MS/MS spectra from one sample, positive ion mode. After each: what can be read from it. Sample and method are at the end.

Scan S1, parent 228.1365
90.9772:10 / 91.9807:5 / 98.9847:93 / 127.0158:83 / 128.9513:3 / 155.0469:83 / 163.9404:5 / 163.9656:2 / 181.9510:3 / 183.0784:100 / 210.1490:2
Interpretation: Likely formula C8H19O4P ([M+NH4]+, ion C8H23NO4P+). Likely class: Organic phosphoric acids and derivatives. Estimated probability 0.96. tR 267 s.
Candidates for C8H19O4P [M+NH4]+, with the chance of each: butyl diethyl phosphate, CCCCOP(=O)(OCC)OCC, p=40%; diethyl 2-methylpropyl phosphate, CCOP(=O)(OCC)OCC(C)C, p=3%; something else, p=57%

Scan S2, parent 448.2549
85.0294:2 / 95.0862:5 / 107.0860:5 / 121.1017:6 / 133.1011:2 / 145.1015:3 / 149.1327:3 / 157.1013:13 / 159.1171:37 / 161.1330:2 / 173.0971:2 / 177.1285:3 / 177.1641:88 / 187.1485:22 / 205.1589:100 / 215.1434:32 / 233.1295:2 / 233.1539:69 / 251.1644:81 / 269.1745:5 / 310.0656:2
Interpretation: Likely formula C21H34O9 ([M+NH4]+, ion C21H38NO9+). Likely class: Prenol lipids. Estimated probability 0.98. tR 275 s.

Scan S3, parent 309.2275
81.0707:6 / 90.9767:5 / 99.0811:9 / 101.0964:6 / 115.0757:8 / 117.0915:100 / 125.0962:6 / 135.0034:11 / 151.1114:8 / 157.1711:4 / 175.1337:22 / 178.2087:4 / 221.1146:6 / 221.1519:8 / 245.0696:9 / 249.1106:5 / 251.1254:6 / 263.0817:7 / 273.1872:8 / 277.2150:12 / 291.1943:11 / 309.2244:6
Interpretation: Likely formula C15H32O6 ([M+H]+, ion C15H33O6+). Likely class: Organooxygen compounds. Estimated probability 0.93. tR 278 s.
Candidates for C15H32O6 [M+H]+, with the chance of each: PPG (5), CC(O)COC(C)COC(C)COC(C)COC(C)CO, p=28%; OCCCOCCCOCCCOCCCOCCCO, p=6%; CC(O)COCC(C)OC(C)COCC(C)OC(C)CO, p=4%; something else, p=62%

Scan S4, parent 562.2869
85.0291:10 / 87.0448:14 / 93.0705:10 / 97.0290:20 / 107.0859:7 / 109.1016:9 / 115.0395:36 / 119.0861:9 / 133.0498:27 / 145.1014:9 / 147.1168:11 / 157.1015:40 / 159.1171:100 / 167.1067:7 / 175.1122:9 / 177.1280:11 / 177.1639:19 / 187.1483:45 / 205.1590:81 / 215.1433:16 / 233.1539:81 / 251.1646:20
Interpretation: Likely formula C26H40O12 ([M+NH4]+, ion C26H44NO12+). Estimated probability 0.99. tR 289 s.
Candidates for C26H40O12 [M+NH4]+, with the chance of each: CC1=CCCC(COC2OC(COC3OCC(O)(CO)C3O)C(O)C(O)C2O)=CC2OC(=O)C(C)C2CC1, p=40%; something else, p=60%

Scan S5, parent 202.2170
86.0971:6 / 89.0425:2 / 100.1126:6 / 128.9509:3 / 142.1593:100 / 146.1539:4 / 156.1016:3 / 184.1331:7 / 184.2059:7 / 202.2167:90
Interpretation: Likely formula C12H27NO ([M+H]+, ion C12H28NO+). Estimated probability 0.94. tR 295 s.
Candidates for C12H27NO [M+H]+, with the chance of each: 4-(dibutylamino)butan-2-ol, CCCCN(CCCC)CCC(C)O (in silico), p=16%; something else, p=84%

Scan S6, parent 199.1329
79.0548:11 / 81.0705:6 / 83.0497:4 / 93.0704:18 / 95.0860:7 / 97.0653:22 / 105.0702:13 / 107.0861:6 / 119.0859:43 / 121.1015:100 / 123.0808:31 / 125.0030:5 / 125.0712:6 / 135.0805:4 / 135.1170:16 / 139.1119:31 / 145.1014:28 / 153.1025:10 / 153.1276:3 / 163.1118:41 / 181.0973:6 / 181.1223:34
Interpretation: Likely formula C11H18O3 ([M+H]+, ion C11H19O3+). Estimated probability 0.88. tR 296 s.

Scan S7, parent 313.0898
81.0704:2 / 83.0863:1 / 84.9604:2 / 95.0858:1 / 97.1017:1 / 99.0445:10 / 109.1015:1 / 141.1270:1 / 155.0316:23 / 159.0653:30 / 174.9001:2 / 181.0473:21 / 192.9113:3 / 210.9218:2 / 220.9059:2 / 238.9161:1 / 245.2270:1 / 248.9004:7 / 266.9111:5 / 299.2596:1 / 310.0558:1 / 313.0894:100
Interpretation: Likely formula C12H18O8 ([M+Na]+, ion C12H18NaO8+). Estimated probability 0.95. tR 297 s.
Candidates for C12H18O8 [M+Na]+, with the chance of each: COC(=O)CCC(=O)OCCOC(=O)CCC(=O)OC, p=17%; 2-(2-acetyloxypropanoyloxy)ethyl 2-acetyloxypropanoate, CC(=O)OC(C)C(=O)OCCOC(=O)C(C)OC(C)=O, p=11%; 2,3-diacetyloxypropyl 2-acetyloxypropanoate, CC(=O)OCC(COC(=O)C(C)OC(C)=O)OC(C)=O, p=10%; 2-(3-acetyloxypropanoyloxy)ethyl 3-acetyloxypropanoate, CC(=O)OCCC(=O)OCCOC(=O)CCOC(C)=O, p=9%; something else, p=53%

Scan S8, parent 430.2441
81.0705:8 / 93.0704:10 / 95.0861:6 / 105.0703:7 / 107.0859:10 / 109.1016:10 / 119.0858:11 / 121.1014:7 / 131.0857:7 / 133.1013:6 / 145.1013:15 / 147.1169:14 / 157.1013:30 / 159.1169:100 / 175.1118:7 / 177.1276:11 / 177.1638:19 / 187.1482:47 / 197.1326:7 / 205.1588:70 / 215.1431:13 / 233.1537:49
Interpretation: Putatively sonchuside A (C21H32O8, [M+NH4]+): CC1=CCC(OC2OC(CO)C(O)C(O)C2O)C(C)=CC2OC(=O)C(C)C2CC1 A positional isomer or stereoisomer could give the same spectrum. (Lipids and lipid-like molecules > Prenol lipids). tR 299 s.

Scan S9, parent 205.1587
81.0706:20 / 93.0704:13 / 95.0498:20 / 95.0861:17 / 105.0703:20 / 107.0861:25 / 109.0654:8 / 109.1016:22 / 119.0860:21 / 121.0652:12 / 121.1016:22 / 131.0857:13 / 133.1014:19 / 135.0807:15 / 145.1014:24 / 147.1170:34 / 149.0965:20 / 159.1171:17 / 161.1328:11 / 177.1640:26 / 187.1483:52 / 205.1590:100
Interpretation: Level 3: related to the [M+H-H2O]+ ion of 1-methyl-4-(6-methylhept-5-en-2-yl)-2,3-dioxabicyclo[2.2.2]oct-5-ene, CC(C)=CCCC(C)C12C=CC(C)(CC1)OO2, with -CH2 (-14.0157 Da). That gives C14H21O+. Treat the relationship as a lead only. Possibly an in-source product of S8. tR 300 s.

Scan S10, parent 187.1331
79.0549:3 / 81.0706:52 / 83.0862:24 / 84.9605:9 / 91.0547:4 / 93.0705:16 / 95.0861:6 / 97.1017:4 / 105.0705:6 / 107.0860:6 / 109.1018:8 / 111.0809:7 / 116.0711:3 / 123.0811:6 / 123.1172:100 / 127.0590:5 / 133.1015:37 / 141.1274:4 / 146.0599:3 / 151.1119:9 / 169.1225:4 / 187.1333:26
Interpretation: Likely formula C10H18O3 ([M+H]+, ion C10H19O3+). Estimated probability 0.88. tR 317 s.

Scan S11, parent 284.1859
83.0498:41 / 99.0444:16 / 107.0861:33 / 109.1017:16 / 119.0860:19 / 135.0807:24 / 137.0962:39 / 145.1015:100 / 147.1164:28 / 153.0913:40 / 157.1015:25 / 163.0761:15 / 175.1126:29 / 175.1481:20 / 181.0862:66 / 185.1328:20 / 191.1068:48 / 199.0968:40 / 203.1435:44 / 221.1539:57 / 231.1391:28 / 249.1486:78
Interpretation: Composition C15H26NO4+; not identified further. Estimated probability 0.99. tR 322 s.

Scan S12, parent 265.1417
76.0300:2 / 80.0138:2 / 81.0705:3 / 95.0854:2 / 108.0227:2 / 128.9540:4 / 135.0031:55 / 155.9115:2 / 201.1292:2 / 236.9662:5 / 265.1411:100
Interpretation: No annotation. tR 334 s.

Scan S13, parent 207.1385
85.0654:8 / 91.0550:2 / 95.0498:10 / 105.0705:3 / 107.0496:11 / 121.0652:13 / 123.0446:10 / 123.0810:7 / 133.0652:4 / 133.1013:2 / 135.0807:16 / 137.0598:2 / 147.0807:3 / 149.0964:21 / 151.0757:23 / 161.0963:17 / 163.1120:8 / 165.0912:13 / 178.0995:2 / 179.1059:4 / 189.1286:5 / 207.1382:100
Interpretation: Composition C13H19O2+; not identified further. Estimated probability 0.98. tR 337 s.

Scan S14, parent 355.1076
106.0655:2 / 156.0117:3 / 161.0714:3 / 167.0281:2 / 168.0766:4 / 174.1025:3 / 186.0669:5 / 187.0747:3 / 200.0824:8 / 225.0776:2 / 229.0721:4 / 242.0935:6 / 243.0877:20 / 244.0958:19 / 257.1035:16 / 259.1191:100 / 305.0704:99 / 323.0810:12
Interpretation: Likely formula C14H18N4O5S ([M+H]+, ion C14H19N4O5S+). Estimated probability 0.96. tR 351 s.

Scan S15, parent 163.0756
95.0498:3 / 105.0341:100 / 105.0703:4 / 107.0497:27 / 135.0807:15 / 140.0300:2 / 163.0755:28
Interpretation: Composition C10H11O2+; not identified further. Estimated probability 1.00. tR 361 s.

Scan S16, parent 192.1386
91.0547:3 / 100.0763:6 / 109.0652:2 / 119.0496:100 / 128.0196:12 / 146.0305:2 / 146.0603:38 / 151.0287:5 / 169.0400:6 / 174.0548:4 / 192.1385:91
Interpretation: Composition C12H18NO+; not identified further. Estimated probability 1.00. tR 380 s.

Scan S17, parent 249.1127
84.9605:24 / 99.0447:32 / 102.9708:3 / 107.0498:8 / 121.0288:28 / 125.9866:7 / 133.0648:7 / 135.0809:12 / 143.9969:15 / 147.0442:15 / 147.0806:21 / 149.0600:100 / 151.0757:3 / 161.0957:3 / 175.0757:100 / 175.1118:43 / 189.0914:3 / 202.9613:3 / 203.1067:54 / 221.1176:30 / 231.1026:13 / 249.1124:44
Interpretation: Likely formula C14H16O4 ([M+H]+, ion C14H17O4+). Estimated probability 0.75. tR 407 s.

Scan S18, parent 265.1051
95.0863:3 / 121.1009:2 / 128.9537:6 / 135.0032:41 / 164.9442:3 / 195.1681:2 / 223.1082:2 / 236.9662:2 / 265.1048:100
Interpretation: Unknown. tR 419 s.

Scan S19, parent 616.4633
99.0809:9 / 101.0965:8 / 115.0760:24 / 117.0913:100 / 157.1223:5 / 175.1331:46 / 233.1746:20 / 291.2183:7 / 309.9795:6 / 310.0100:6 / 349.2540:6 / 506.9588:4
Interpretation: [M+NH4]+ of C30H62O11: PPG (10), CC(O)COC(C)COC(C)COC(C)COC(C)COC(C)COC(C)COC(C)COC(C)COC(C)CO, or an isomer much like it. Likely class: Organooxygen compounds. Estimated probability 0.94. tR 457 s.
Candidates for C30H62O11 [M+NH4]+, with the chance of each: PPG (10), CC(O)COC(C)COC(C)COC(C)COC(C)COC(C)COC(C)COC(C)COC(C)COC(C)CO, p=48%; CC(O)COC(C)COC(C)COC(C)COC(C)COCC(C)OCC(C)OCC(C)OCC(C)OCC(C)O, p=10%; something else, p=42%

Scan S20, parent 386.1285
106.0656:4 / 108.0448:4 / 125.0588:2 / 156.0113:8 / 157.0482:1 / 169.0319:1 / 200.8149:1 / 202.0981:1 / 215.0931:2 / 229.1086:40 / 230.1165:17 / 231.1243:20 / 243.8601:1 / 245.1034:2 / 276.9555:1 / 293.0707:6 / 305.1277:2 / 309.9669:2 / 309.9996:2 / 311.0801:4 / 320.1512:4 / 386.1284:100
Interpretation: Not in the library, but it fragments like Sulfapyrazole (Cc1cc(NS(=O)(=O)c2ccc(N)cc2)n(-c2ccccc2)n1) offset by +57.0215 = +C2H3NO. Ion C18H20N5O3S+, neutral C18H19N5O3S. Treat the relationship as a lead only. tR 460 s.

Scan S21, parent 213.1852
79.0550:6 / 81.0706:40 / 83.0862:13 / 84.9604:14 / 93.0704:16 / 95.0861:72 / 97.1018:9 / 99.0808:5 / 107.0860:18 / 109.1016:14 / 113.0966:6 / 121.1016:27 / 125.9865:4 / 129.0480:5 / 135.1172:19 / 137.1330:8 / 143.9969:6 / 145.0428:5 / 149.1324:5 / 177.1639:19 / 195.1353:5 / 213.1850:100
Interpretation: Composition C13H25O2+; not identified further. Estimated probability 1.00. tR 475 s.

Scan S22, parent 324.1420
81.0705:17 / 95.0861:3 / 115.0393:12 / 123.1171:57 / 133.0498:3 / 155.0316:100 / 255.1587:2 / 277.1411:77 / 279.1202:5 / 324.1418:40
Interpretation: Likely formula C14H23NO6 ([M+Na]+, ion C14H23NNaO6+). Estimated probability 0.97. tR 502 s.

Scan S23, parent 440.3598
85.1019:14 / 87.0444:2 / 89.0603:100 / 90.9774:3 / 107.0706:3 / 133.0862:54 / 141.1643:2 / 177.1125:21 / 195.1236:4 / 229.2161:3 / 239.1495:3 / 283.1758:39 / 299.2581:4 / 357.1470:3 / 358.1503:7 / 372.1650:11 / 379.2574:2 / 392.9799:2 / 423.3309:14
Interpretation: Likely formula C22H46O7 ([M+NH4]+, ion C22H50NO7+). Likely class: Organooxygen compounds. Estimated probability 0.97. tR 553 s.
Candidates for C22H46O7 [M+NH4]+, with the chance of each: CCCCCCCCCCOCCOCCOCCOCCOCCOCCO, p=45%; CC(C)CCCCCCCOCCOCCOCCOCCOCCOCCO, p=6%; something else, p=49%

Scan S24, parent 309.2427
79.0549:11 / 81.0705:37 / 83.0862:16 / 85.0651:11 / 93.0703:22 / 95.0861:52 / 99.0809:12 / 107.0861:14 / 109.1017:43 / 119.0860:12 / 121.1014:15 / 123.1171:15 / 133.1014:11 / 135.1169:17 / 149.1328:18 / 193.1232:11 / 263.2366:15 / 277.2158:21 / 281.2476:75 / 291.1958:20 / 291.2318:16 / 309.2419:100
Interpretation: Level 3: related to FA 20:3, with +O -CH2 (+1.9793 Da). So [M+H]+ of C19H32O3. The link is tentative. tR 557 s.

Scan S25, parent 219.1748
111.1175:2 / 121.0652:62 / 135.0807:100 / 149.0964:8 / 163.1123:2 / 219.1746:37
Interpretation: Composition C15H23O+; not identified further. Estimated probability 1.00. tR 563 s.

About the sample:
Organism or sample type: Mus musculus
MS platform: Q Exactive
Study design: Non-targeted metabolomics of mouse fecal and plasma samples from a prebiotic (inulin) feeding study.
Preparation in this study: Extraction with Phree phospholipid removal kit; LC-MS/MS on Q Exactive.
This injection: extract: Phree phospholipid removal kit; treatment: inulin prebiotic
Study: Plasma and Fecal Samples
Accession: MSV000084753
